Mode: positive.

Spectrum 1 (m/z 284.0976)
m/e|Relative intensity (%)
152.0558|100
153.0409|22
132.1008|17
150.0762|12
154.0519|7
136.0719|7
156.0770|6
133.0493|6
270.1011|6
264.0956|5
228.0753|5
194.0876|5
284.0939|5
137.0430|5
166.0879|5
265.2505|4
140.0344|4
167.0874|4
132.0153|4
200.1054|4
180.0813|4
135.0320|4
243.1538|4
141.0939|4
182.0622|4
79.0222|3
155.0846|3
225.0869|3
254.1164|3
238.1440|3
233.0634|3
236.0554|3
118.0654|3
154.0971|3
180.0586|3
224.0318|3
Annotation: Ion C10H14N5O5+, likely [M+H]+ of C10H13N5O5; structure open. It comes off at 31 s.
Structure candidates for C10H13N5O5 [M+H]+, most likely first: Guanosine, Nc1nc2c(ncn2C2OC(CO)C(O)C2O)c(=O)[nH]1 (46%); O=c1[nH]c(NC2OCC(O)C(O)C2O)nc2nc[nH]c12 (6%); Crotonoside, Nc1nc(O)nc2c1ncn2C1OC(CO)C(O)C1O (4%); not listed (44%)
Peaks: 156.0770 C6H10N3O2+; 153.0409 C5H5N4O2+; 140.0344 C6H6NO3+; 136.0719 C3H10N3O3+; 133.0493 C5H9O4+

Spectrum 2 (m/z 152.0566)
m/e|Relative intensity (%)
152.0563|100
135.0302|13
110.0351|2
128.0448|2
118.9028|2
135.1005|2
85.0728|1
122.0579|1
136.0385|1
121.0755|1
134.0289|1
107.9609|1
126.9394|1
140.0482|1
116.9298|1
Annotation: Ion formula C5H6N5O+; adduct and structure open. It comes off at 64 s.
Peaks: 152.0563 C5H6N5O+ (precursor); 135.0302 C5H3N4O+ (loss of NH3); 110.0351 C4H4N3O+ (loss of CH2N2)

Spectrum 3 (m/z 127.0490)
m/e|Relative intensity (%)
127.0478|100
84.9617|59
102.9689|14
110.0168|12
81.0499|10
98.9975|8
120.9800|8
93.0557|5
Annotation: Not annotated. It comes off at 70 s.

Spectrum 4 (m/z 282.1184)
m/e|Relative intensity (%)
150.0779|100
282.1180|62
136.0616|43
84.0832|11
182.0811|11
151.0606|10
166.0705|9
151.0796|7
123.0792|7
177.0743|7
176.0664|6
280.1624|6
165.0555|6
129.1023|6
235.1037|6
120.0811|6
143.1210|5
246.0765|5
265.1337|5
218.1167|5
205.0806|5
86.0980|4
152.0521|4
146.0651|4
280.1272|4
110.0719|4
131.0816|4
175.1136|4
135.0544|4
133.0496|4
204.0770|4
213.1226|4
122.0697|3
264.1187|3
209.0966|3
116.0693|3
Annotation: Ion formula C11H16N5O4+; adduct and structure open. Likely class: Purine nucleosides. It comes off at 94 s.
Peaks: 282.1180 C11H16N5O4+ (precursor); 182.0811 C9H12NO3+; 176.0664 C5H10N3O4+; 151.0606 C6H7N4O+; 150.0779 C6H8N5+; 136.0616 C5H6N5+; 129.1023 C6H13N2O+; 120.0811 C8H10N+

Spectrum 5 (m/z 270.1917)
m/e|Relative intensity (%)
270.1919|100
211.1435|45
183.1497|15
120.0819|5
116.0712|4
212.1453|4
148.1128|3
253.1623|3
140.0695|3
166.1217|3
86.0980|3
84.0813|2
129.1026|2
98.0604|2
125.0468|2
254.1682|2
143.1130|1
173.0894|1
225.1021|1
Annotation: Ion C12H24N5O2+, likely [M+H]+ of C12H23N5O2; structure open. Likely class: Carboxylic acids and derivatives. It comes off at 103 s.
Structure candidates for C12H23N5O2 [M+H]+, most likely first: cyclo(L-Leu-Arg), CC(C)CC1NC(=O)C(CCCNC(=N)N)NC1=O (44%); CCC(C)C1NC(=O)C(CCCNC(=N)N)NC1=O (in silico) (7%); not listed (49%)
Peaks: 270.1919 C12H24N5O2+ (precursor); 211.1435 C11H19N2O2+ (loss of CH5N3); 183.1497 C10H19N2O+ (loss of C2H5N3O); 166.1217 C10H16NO+; 148.1128 C10H14N+; 129.1026 C6H13N2O+; 116.0712 C5H10NO2+; 98.0604 C5H8NO+; 84.0813 C5H10N+

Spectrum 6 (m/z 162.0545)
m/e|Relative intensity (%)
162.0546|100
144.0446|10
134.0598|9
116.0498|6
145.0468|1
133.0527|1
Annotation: Ion formula C9H8NO2+; adduct and structure open. Likely class: Quinolines and derivatives. May be an in-source fragment. It comes off at 122 s.
Peaks: 162.0546 C9H8NO2+ (precursor); 144.0446 C9H6NO+ (loss of H2O); 134.0598 C8H8NO+ (loss of CO); 116.0498 C8H6N+ (loss of CH2O2)

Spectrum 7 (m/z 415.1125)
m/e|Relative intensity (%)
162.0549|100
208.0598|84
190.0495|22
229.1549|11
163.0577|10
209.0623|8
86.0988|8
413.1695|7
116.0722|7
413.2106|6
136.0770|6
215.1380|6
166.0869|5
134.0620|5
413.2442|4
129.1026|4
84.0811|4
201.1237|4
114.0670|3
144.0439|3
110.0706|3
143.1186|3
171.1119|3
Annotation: Ion formula C20H19N2O8+; adduct and structure open. It comes off at 123 s.
Peaks: 208.0598 C10H10NO4+; 190.0495 C10H8NO3+; 166.0869 C9H12NO2+; 162.0549 C9H8NO2+

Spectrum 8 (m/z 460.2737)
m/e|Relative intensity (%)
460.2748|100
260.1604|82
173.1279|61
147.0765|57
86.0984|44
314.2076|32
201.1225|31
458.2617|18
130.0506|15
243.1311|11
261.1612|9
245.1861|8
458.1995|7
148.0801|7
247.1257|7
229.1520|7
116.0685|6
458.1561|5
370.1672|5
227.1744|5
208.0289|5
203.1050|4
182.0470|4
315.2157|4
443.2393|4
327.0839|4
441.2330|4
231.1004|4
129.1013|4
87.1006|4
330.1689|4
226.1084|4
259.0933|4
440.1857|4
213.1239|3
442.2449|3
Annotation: Ion C20H38N5O7+, likely [M+H]+ of C20H37N5O7; structure open. It comes off at 136 s.
Peaks: 460.2748 C20H38N5O7+ (precursor); 315.2157 C17H31O5+; 314.2076 C15H28N3O4+; 260.1604 C11H22N3O4+; 259.0933 C10H15N2O6+; 245.1861 C12H25N2O3+; 243.1311 C6H19N4O6+; 213.1239 C10H17N2O3+; 201.1225 C9H17N2O3+; 173.1279 C8H17N2O2+; 147.0765 C5H11N2O3+; 130.0506 C5H8NO3+; 129.1013 C6H13N2O+

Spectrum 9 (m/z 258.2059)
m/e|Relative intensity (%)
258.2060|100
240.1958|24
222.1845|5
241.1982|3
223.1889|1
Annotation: Ion C14H28NO3+, likely [M+H]+ of C14H27NO3; structure open. It comes off at 146 s.
Structure candidates for C14H27NO3 [M+H]+, most likely first: CC1NC(CCCCCCCC(=O)O)CCC1O (21%); not listed (79%)
Peaks: 258.2060 C14H28NO3+ (precursor); 240.1958 C14H26NO2+ (loss of H2O); 222.1845 C14H24NO+ (loss of 2 H2O)

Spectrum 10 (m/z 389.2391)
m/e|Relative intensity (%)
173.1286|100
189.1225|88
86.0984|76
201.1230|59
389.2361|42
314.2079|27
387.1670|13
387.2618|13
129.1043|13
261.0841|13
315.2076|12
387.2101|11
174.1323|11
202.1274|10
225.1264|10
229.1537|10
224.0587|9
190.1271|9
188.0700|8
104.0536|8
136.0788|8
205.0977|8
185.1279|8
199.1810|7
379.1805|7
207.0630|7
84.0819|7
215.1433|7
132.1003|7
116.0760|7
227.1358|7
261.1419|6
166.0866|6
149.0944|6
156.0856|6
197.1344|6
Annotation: Ion C17H33N4O6+, likely [M+H]+ of C17H32N4O6; structure open. Likely class: Polypeptides. It comes off at 147 s.
Peaks: 389.2361 C17H33N4O6+ (precursor); 314.2079 C15H28N3O4+ (loss of C2H5NO2); 261.0841 C8H13N4O6+; 229.1537 C11H21N2O3+; 227.1358 C6H19N4O5+; 215.1433 C15H19O+; 205.0977 C11H13N2O2+; 201.1230 C9H17N2O3+; 199.1810 C11H23N2O+; 189.1225 C8H17N2O3+; 188.0700 C11H10NO2+; 185.1279 C9H17N2O2+; 173.1286 C8H17N2O2+; 166.0866 C9H12NO2+

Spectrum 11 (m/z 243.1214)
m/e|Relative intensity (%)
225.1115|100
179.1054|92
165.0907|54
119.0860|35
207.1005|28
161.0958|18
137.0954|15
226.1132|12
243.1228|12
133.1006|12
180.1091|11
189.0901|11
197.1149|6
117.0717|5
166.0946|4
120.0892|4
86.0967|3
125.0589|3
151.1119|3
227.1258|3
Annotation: Ion C12H19O5+, likely [M+H]+ of C12H18O5; structure open. It comes off at 153 s.
Structure candidates for C12H18O5 [M+H]+, most likely first: O=C(O)CCC12CCCCC1(O)OC(=O)CC2 (10%); O=C(O)CCC1(CCC(=O)O)CCCCC1=O (9%); O=C(O)CCCCC1C(=O)CCC1CC(=O)O (in silico) (7%); CC1CCC(CC(=O)O)C(CCC(=O)O)C1=O (5%); 3-[3-(2-carboxyethyl)-2-oxocyclohexyl]propanoic acid, O=C(O)CCC1CCCC(CCC(=O)O)C1=O (4%); not listed (65%)
Peaks: 243.1228 C12H19O5+ (precursor); 225.1115 C12H17O4+ (loss of H2O); 189.0901 C12H13O2+ (loss of 3 H2O); 165.0907 C10H13O2+ (loss of C2H6O3); 161.0958 C11H13O+ (loss of CH6O4); 137.0954 C9H13O+; 133.1006 C10H13+; 119.0860 C9H11+

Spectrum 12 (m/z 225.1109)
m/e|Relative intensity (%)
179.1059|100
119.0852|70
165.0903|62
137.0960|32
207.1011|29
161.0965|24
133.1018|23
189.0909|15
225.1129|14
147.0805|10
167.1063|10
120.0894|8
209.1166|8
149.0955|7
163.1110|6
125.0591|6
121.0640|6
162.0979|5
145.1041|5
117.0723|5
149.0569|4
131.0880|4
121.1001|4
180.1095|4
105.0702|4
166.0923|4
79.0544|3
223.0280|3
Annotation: Ion formula C12H17O4+; adduct and structure open. Co-elutes with scan 11, which gives this ion as a fragment: possibly formed in the source. It comes off at 153 s.
Peaks: 225.1129 C12H17O4+ (precursor); 207.1011 C12H15O3+ (loss of H2O); 189.0909 C12H13O2+ (loss of 2 H2O); 179.1059 C11H15O2+ (loss of CH2O2); 167.1063 C10H15O2+ (loss of C2H2O2); 165.0903 C10H13O2+ (loss of C2H4O2); 163.1110 C11H15O+ (loss of CH2O3); 161.0965 C11H13O+ (loss of CH2O2 + H2O); 149.0955 C10H13O+ (loss of C2H4O3); 147.0805 C10H11O+ (loss of C2H6O3); 137.0960 C9H13O+ (loss of C3H4O3); 133.1018 C10H13+ (loss of C2H4O4); 125.0591 C7H9O2+; 121.0640 C8H9O+; 119.0852 C9H11+

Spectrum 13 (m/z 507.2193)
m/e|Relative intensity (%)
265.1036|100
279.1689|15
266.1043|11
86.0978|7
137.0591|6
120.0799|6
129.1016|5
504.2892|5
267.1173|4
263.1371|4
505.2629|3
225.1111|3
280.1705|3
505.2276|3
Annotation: Ion C24H36NaO10+, likely [2M+Na]+ of C12H18O5; structure open. Another ion of the same compound would help confirm this. It comes off at 155 s.
Peaks: 267.1173 C21H15+; 265.1036 C12H18NaO5+; 137.0591 C8H9O2+

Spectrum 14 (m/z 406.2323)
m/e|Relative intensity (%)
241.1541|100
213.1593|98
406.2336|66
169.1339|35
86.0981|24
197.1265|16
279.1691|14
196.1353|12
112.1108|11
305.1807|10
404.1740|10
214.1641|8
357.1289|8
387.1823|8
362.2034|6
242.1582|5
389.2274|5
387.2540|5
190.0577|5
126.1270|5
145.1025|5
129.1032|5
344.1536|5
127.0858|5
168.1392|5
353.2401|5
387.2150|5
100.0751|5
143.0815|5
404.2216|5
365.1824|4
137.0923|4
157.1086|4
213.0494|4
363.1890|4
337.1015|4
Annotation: Ion C21H32N3O5+, likely [M+H]+ of C21H31N3O5; structure open. It comes off at 212 s.
Peaks: 406.2336 C21H32N3O5+ (precursor); 279.1691 C15H23N2O3+; 241.1541 C12H21N2O3+; 213.1593 C11H21N2O2+; 169.1339 C9H17N2O+; 168.1392 C10H18NO+; 143.0815 C6H11N2O2+; 137.0923 C4H13N2O3+; 129.1032 C6H13N2O+; 127.0858 C6H11N2O+; 126.1270 C8H16N+; 100.0751 C5H10NO+

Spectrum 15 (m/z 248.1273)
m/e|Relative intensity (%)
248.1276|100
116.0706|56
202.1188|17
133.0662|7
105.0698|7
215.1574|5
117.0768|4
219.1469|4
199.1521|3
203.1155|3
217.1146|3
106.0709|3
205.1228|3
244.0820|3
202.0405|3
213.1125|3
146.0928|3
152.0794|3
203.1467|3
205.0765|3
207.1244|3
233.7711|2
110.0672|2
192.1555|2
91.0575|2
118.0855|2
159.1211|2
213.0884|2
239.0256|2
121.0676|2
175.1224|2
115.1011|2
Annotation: Ion C14H18NO3+, likely [M+H]+ of C14H17NO3; structure open. Likely class: Carboxylic acids and derivatives. It comes off at 223 s.
Structure candidates for C14H17NO3 [M+H]+, most likely first: 1-(3-phenylpropanoyl)pyrrolidine-2-carboxylic acid, O=C(O)C1CCCN1C(=O)CCc1ccccc1 (14%); not listed (86%)
Peaks: 248.1276 C14H18NO3+ (precursor); 205.1228 C13H17O2+ (loss of HNCO); 116.0706 C5H10NO2+; 105.0698 C8H9+

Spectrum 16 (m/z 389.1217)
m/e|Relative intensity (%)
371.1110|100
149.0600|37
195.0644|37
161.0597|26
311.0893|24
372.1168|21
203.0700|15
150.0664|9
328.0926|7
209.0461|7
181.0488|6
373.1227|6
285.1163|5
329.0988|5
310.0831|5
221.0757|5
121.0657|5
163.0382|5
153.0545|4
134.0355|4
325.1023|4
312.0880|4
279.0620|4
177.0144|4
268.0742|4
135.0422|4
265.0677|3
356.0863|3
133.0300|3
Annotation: Ion C20H21O8+, likely [M+H]+ of C20H20O8; structure open. It comes off at 230 s.
Peaks: 371.1110 C20H19O7+ (loss of H2O); 203.0700 C12H11O3+; 195.0644 C10H11O4+; 181.0488 C9H9O4+; 163.0382 C9H7O3+; 161.0597 C10H9O2+; 153.0545 C8H9O3+; 149.0600 C9H9O2+; 121.0657 C8H9O+

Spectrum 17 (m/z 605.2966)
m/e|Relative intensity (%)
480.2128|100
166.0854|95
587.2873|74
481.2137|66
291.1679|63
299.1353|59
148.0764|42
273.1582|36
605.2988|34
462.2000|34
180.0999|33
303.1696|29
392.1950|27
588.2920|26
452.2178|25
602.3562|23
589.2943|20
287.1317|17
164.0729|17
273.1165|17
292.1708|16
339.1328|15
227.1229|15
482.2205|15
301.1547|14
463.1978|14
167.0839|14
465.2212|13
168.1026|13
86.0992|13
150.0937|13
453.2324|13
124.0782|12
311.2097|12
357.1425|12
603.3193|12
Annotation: Ion C33H41N4O7+, likely [M+H]+ of C33H40N4O7; structure open. Likely class: Tetrapyrroles and derivatives. It comes off at 294 s.
Peaks: 605.2988 C33H41N4O7+ (precursor); 587.2873 C33H39N4O6+ (loss of H2O); 482.2205 C30H30N2O4+•; 481.2137 C30H29N2O4+; 480.2128 C26H30N3O6+; 463.1978 C25H27N4O5+; 462.2000 C26H28N3O5+; 453.2324 C21H33N4O7+; 452.2178 C25H30N3O5+; 339.1328 C19H19N2O4+; 311.2097 C17H29NO4+•; 303.1696 C17H23N2O3+; 301.1547 C17H21N2O3+; 299.1353 C12H19N4O5+; 287.1317 C20H17NO+•; 227.1229 C7H19N2O6+; 168.1026 C9H14NO2+; 166.0854 C9H12NO2+; 148.0764 C9H10NO+

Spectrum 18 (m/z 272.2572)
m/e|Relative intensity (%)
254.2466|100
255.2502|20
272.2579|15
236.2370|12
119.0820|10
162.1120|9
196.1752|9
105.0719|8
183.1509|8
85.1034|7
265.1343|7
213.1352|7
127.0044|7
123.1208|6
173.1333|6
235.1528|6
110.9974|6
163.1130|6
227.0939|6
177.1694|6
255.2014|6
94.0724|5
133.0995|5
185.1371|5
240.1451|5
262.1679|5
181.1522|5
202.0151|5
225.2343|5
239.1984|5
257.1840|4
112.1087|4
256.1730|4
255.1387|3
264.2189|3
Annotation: Ion formula C16H34NO2+; adduct and structure open. It comes off at 360 s.
Peaks: 272.2579 C16H34NO2+ (precursor); 254.2466 C16H32NO+ (loss of H2O); 236.2370 C16H30N+ (loss of 2 H2O)

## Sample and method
Organism: Mus musculus
MS platform: maXis
Preparation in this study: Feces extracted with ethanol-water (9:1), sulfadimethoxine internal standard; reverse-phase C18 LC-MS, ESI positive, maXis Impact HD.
Sample: strain: FVB; extract: ethanol-water (9:1); antibiotics: none; material: feces; method: reverse phase C18, ESI positive, maXis Impact HD; treatment: normal chow diet; time: 2-3 months
Title: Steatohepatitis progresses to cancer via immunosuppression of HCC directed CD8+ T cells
